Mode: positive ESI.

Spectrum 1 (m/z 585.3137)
<p m="70.0655" h="71"/> <C4H8N+>
<p m="72.0811" h="8"/> <C4H10N+>
<p m="86.0966" h="17"/> <C5H12N+>
<p m="98.0602" h="62"/> <C5H8NO+>
<p m="110.0713" h="6"/> <C5H8N3+>
<p m="116.0708" h="19"/> <C5H10NO2+>
<p m="126.0552" h="26"/> <C6H8NO2+>
<p m="138.0552" h="11"/> <C7H8NO2+>
<p m="157.1339" h="6"/> <C8H17N2O+>
<p m="164.1074" h="20"/> <C10H14NO+>
<p m="187.1079" h="12"/> <C8H15N2O3+>
<p m="194.1180" h="46"/> <C11H16NO2+>
<p m="195.1128" h="14"/> <C10H15N2O2+>
<p m="211.1445" h="8"/> <C11H19N2O2+>
<p m="212.1284" h="49"/> <C11H18NO3+>
<p m="213.1236" h="100"/> <C10H17N2O3+>
<p m="214.1271" h="11"/>
<p m="225.1233" h="6"/> <C11H17N2O3+>
<p m="230.0425" h="7"/>
<p m="230.1390" h="95"/> <C11H20NO4+>
<p m="231.1428" h="9"/>
<p m="248.1493" h="29"/> <C11H22NO5+>
<p m="261.1600" h="36"/> <C15H21N2O2+>
<p m="262.1638" h="11"/>
<p m="289.1550" h="9"/> <C16H21N2O3+>
<p m="291.1709" h="30"/> <C16H23N2O3+>
<p m="292.1743" h="8"/>
<p m="309.1812" h="76"/> <C16H25N2O4+>
<p m="310.1760" h="41"/> <C15H24N3O4+>
<p m="311.1789" h="8"/>
<p m="319.1661" h="13"/> <C17H23N2O4+>
<p m="327.1924" h="7"/> <C16H27N2O5+>
<p m="337.1759" h="10"/> <C17H25N2O5+>
<p m="355.1863" h="9"/> <C17H27N2O6+>
<p m="501.2699" h="6"/> <C25H41O10+ loss of C2H4N4>
<p m="549.2918" h="7"/> <C27H41N4O8+ loss of 2 H2O>
Likely formula C27H44N4O10 ([M+H]+, ion C27H45N4O10+). Observed at 1.9 min.
Chance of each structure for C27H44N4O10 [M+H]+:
  CC(C)CC(NCC(=O)C(O)C(O)C(O)CO)C(=O)N1CCCC1C(=O)N1CCCC1C(=O)N1CCCC1C(=O)O (in silico), p=0.12
  CCC(C)C(NCC(=O)C(O)C(O)C(O)CO)C(=O)N1CCCC1C(=O)N1CCCC1C(=O)N1CCCC1C(=O)O (in silico), p=0.05
  not listed, p=0.83

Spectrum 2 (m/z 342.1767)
<p m="70.0655" h="3"/>
<p m="85.0286" h="5"/> <C4H5O2+>
<p m="99.0806" h="18"/> <C6H11O+>
<p m="105.0336" h="27"/> <C7H5O+>
<p m="109.0649" h="6"/> <C7H9O+>
<p m="117.0911" h="100"/> <C6H13O2+>
<p m="118.0945" h="6"/>
<p m="127.0755" h="40"/> <C7H11O2+>
<p m="128.0788" h="3"/>
<p m="163.0756" h="39"/> <C10H11O2+>
<p m="163.0967" h="13"/> <C7H15O4+>
Likely formula C13H24O9 ([M+NH4]+, ion C13H28NO9+). Observed at 1.9 min.

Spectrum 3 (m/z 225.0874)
<p m="58.0657" h="13"/> <C3H8N+>
<p m="60.0449" h="15"/> <C2H6NO+>
<p m="60.0813" h="8"/>
<p m="69.0702" h="4"/>
<p m="79.0546" h="11"/> <C6H7+>
<p m="85.0286" h="4"/> <C4H5O2+>
<p m="87.0442" h="7"/> <C4H7O2+>
<p m="88.0395" h="11"/> <C3H6NO2+>
<p m="91.0544" h="20"/> <C7H7+>
<p m="91.8907" h="5"/>
<p m="92.0577" h="3"/>
<p m="93.0701" h="30"/> <C7H9+>
<p m="95.0494" h="4"/>
<p m="106.0501" h="27"/> <C3H8NO3+>
<p m="109.0649" h="4"/>
<p m="113.9639" h="10"/>
<p m="121.0650" h="18"/> <C8H9O+>
<p m="123.1173" h="4"/>
<p m="141.9588" h="8"/>
<p m="159.9693" h="5"/>
<p m="162.0553" h="100"/> <C9H8NO2+ loss of CH5NO2>
<p m="162.1130" h="6"/>
<p m="163.0586" h="12"/>
<p m="165.0550" h="27"/> <C9H9O3+ loss of CH4N2O>
<p m="167.0706" h="4"/> <C9H11O3+ loss of CH2N2O>
<p m="178.0498" h="5"/> <C9H8NO3+ loss of CH5NO>
<p m="179.0338" h="3"/>
<p m="180.1018" h="4"/>
<p m="206.0453" h="4"/>
<p m="207.0765" h="3"/>
<p m="208.0607" h="77"/> <C10H10NO4+ loss of NH3>
<p m="209.0642" h="9"/>
Likely formula C10H9NO4 ([M+NH4]+, ion C10H13N2O4+). Observed at 1.9 min.

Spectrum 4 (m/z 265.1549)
<p m="72.0811" h="6"/> <C4H10N+ from *CCCCN>
<p m="89.1075" h="6"/> <C4H13N2+ from *NCCCCN>
<p m="145.0286" h="17"/> <C9H5O2+>
<p m="177.0548" h="100"/> <C10H9O3+ feruloyl acylium>
<p m="178.0581" h="11"/>
<p m="248.1284" h="8"/> <C14H18NO3+ loss of NH3>
<p m="265.1550" h="17"/> <precursor>
Level 2: Feruloylputrescine | C14H20N2O3 | [M+H]+ | COc1cc(C=CC(=O)NCCCCN)ccc1O. Observed at 1.9 min.

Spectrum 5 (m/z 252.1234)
<p m="86.0602" h="100"/> <C4H8NO+>
<p m="86.0966" h="5"/> <C5H12N+>
<p m="87.0442" h="6"/> <C4H7O2+>
<p m="87.0636" h="4"/>
<p m="104.0707" h="18"/> <C4H10NO2+>
<p m="107.0493" h="33"/> <C7H7O+>
<p m="252.1232" h="6"/> <precursor>
The ion is C13H18NO4+. Class: Carboxylic acids and derivatives. Observed at 2.1 min.

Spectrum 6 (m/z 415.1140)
<p m="162.0552" h="75"/> <C9H8NO2+>
<p m="163.0585" h="7"/>
<p m="208.0607" h="100"/> <C10H10NO4+>
<p m="209.0641" h="10"/>
The ion is C20H19N2O8+. Observed at 1.8 min.

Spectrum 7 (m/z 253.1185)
<p m="76.0396" h="16"/> <C2H6NO2+>
<p m="137.0600" h="100"/> <C8H9O2+>
<p m="138.0632" h="4"/>
<p m="162.0552" h="4"/> <C9H8NO2+ loss of C3H9NO2>
<p m="179.0705" h="27"/> <C10H11O3+ loss of C2H6N2O>
Ion formula probably C12H17N2O4+. Observed at 2.0 min.

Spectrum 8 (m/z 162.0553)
<p m="84.9599" h="7"/>
<p m="105.0337" h="100"/> <C7H5O+ loss of C2H3NO>
<p m="116.0497" h="4"/>
<p m="116.0708" h="8"/>
<p m="131.0494" h="4"/>
<p m="134.0603" h="7"/> <C8H8NO+ loss of CO>
<p m="144.0446" h="5"/> <C9H6NO+ loss of H2O>
<p m="162.0552" h="84"/> <precursor>
The ion is C9H8NO2+. May be an in-source fragment. Observed at 2.0 min.

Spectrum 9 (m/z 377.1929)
<p m="56.0501" h="6"/> <C3H6N+>
<p m="69.0339" h="5"/> <C4H5O+>
<p m="70.0655" h="32"/> <C4H8N+>
<p m="72.0811" h="9"/> <C4H10N+>
<p m="74.0604" h="85"/> <C3H8NO+>
<p m="83.0494" h="5"/> <C5H7O+>
<p m="84.0446" h="6"/> <C4H6NO+>
<p m="84.0810" h="7"/> <C5H10N+>
<p m="85.0286" h="7"/> <C4H5O2+>
<p m="86.0966" h="31"/> <C5H12N+>
<p m="98.0603" h="4"/> <C5H8NO+>
<p m="99.0442" h="13"/> <C5H7O2+>
<p m="116.0708" h="8"/> <C5H10NO2+>
<p m="117.0548" h="32"/> <C5H9O3+>
<p m="120.0811" h="5"/> <C8H10N+>
<p m="132.1022" h="6"/> <C6H14NO2+>
<p m="136.0761" h="6"/> <C8H10NO+>
<p m="137.0600" h="39"/> <C8H9O2+>
<p m="138.0632" h="4"/>
<p m="179.0705" h="19"/> <C10H11O3+>
<p m="185.0925" h="4"/> <C8H13N2O3+>
<p m="188.0919" h="20"/> <C8H14NO4+>
<p m="195.0402" h="7"/> <C8H7N2O4+>
<p m="200.0920" h="21"/> <C9H14NO4+>
<p m="202.1075" h="16"/> <C9H16NO4+>
<p m="215.1389" h="11"/> <C10H19N2O3+>
<p m="218.1027" h="100"/> <C9H16NO5+>
<p m="219.1062" h="12"/>
<p m="220.1181" h="7"/> <C9H18NO5+>
<p m="228.0871" h="10"/> <C10H14NO5+>
<p m="233.1500" h="12"/> <C10H21N2O4+>
<p m="245.1137" h="8"/> <C10H17N2O5+>
<p m="313.1763" h="8"/> <C15H25N2O5+ loss of CH2O2 + H2O>
<p m="331.1867" h="13"/> <C15H27N2O6+ loss of CH2O2>
<p m="359.1817" h="10"/> <C16H27N2O7+ loss of H2O>
<p m="377.1929" h="31"/> <precursor>
Likely formula C16H28N2O8 ([M+H]+, ion C16H29N2O8+). Observed at 2.0 min.

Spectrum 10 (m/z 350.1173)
<p m="70.0655" h="6"/> <C4H8N+>
<p m="106.0653" h="100"/> <C7H8N+ from *C(N)c1ccccc1>
<p m="107.0686" h="7"/>
<p m="114.0010" h="10"/> <C4H4NOS+>
<p m="114.0374" h="4"/> <C5H8NS+>
<p m="118.0653" h="4"/> <C8H8N+>
<p m="160.0429" h="20"/> <C6H10NO2S+>
<p m="164.0530" h="6"/> <C9H10NS+>
<p m="174.0552" h="19"/> <C10H8NO2+>
<p m="192.0479" h="17"/> <C10H10NOS+>
[M+H]+ of Ampicillin (C16H19N3O4S); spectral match. NC(C(=O)NC1C(=O)N2C1SC(C)(C)C2C(=O)O)c1ccccc1. Class: Organoheterocyclic compounds > Lactams. Observed at 2.1 min.

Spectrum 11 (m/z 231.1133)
<p m="74.0241" h="5"/> <C2H4NO2+>
<p m="130.0654" h="16"/> <C9H8N+ indolylmethyl (quinolinium)>
<p m="144.0811" h="12"/> <C10H10N+ loss of C3H5NO2>
<p m="146.0603" h="12"/> <C9H8NO+ loss of C4H7NO>
<p m="154.0655" h="5"/> <C11H8N+ loss of C2H7NO2>
<p m="158.0968" h="100"/> <C11H12N+ loss of C2H3NO2>
<p m="159.1000" h="11"/>
<p m="168.0811" h="17"/> <C12H10N+ loss of CH5NO2>
<p m="188.0709" h="28"/> <C11H10NO2+ loss of C2H5N>
<p m="189.0741" h="3"/>
<p m="214.0865" h="35"/> <C13H12NO2+ loss of NH3>
<p m="215.0903" h="6"/>
<p m="231.1132" h="23"/> <precursor>
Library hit: Tetrahydroharman-3-carboxylic acid; C13H14N2O2; [M+H]+; CC1NC(C(=O)O)Cc2c1[nH]c1ccccc21. Observed at 2.0 min.

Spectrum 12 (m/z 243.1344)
<p m="69.0703" h="7"/> <C5H9+>
<p m="84.0446" h="71"/> <C4H6NO+>
<p m="85.0480" h="3"/>
<p m="86.0966" h="100"/> <C5H12N+>
<p m="87.0999" h="4"/>
<p m="129.0660" h="45"/> <C5H9N2O2+>
<p m="132.1021" h="49"/> <C6H14NO2+>
<p m="169.1338" h="5"/> <C9H17N2O+ loss of C2H2O3>
<p m="197.1287" h="97"/> <C10H17N2O2+ loss of CH2O2>
<p m="198.1321" h="11"/>
<p m="243.1343" h="11"/> <precursor>
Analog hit: Pyroglutamylvaline | CC(C)C(NC(=O)C1CCC(=O)N1)C(=O)O | [M+H]+ | delta +14.0157 | +CH2. 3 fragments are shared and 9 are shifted. Ion C11H19N2O4+, neutral C11H18N2O4. Reads as one more CH2 (methylated form or homolog). Treat the relationship as a lead only. Observed at 2.1 min.

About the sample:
Species: Mus musculus
Acquired on: Q Exactive
Sample: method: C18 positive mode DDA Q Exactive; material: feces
Study: Maternal Infant Mouse Antibiotics
Tags: antibiotics, milk
